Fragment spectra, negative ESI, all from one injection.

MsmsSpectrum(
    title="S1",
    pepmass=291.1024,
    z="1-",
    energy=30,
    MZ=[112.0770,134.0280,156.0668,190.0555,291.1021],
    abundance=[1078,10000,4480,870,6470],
    ion=["C6H10NO-","C4H8NO2S-","C7H10NO3-","","C11H19N2O5S- precursor"]
)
Composition C11H19N2O5S-; not identified further. Likely class: Carboxylic acids and derivatives. Confidence 0.99. tR 2.2 min.

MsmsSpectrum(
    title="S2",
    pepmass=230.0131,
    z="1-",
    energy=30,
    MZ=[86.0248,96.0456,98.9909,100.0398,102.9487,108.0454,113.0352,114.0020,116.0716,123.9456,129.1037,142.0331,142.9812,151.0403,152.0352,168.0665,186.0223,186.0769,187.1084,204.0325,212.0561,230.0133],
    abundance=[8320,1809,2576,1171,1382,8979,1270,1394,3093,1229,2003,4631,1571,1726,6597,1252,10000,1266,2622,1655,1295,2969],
    ion=["C3H4NO2-","C5H6NO-","C4H3OS-","C4H6NO2-","","C6H6NO-","","C4H4NOS-","","","","C6H8NOS- (loss of C2O4)","C5H3O3S- (loss of C3H5NO2)","C8H7O3- (loss of HNO2S)","C7H6NO3- (loss of CH2O2S)","","C7H8NO3S- (loss of CO2)","","","","","C8H8NO5S- precursor"]
)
Ion C8H8NO5S-, likely [M-H]- of C8H9NO5S; structure open. Confidence 0.96. tR 1.7 min.
Chance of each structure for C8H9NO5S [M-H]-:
- O=C(O)C1CSC2(C(=O)O)CCC(=O)N12 0.11
- other 0.89

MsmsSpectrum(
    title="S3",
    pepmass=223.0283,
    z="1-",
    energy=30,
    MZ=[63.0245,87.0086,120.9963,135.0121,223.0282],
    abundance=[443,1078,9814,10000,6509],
    ion=["C5H3-","C3H3O3-","C3H5O3S-","C4H7O3S- (loss of C3H4O3)","C7H11O6S- precursor"]
)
Composition C7H11O6S-; not identified further. Confidence 0.97. tR 1.7 min.
Chance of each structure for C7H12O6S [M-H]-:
- (2,2-dihydroxyoxathiolan-3-yl) prop-1-enyl carbonate, CC=COC(=O)OC1CCOS1(O)O 0.08
- COC(=O)C(O)SC(C)(O)C(=O)OC 0.04
- (2,2-dihydroxyoxathian-4-yl) ethenyl carbonate, C=COC(=O)OC1CCOS(O)(O)C1 0.03
- other 0.85

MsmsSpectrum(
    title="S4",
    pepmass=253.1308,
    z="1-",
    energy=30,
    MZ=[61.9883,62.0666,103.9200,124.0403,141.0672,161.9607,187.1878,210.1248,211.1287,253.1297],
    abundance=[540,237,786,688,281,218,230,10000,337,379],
    ion=["","","","C6H6NO2-","","","","C10H16N3O2- (loss of HNCO)","","C11H17N4O3- precursor"]
)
Ion C11H17N4O3-, likely [M-H]- of C11H18N4O3; structure open. Confidence 0.96. tR 2.8 min.
Chance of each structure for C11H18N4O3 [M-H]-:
- NC(=O)CN1CCC(NC(=O)C2CCCN2)C1=O 0.07
- NC(=O)NCCCC1NC(=O)C2CCCN2C1=O (in silico) 0.03
- other 0.90

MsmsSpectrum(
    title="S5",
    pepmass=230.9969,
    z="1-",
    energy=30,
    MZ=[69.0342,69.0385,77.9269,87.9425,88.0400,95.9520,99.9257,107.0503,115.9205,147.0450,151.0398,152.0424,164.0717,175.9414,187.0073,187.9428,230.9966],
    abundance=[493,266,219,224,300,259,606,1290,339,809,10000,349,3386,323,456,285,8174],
    ion=["C4H5O-","","","","","","","C7H7O-","","","C8H7O3- (loss of SO3)","","","","C7H7O4S- (loss of CO2)","","C8H7O6S- precursor"]
)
Ion C8H7O6S-, likely [M-H]- of C8H8O6S; structure open. Confidence 0.94. tR 2.6 min.
Chance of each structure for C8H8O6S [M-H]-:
- 2-[4-(sulfooxy)phenyl]acetic acid, O=C(O)Cc1ccc(OS(=O)(=O)O)cc1 0.18
- 3-Hydroxyphenylaceitic acid sulfate, O=C(O)Cc1cccc(OS(=O)(=O)O)c1 0.04
- other 0.78

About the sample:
MS platform: Thermo Scientific Q Exactive Plus
MassIVE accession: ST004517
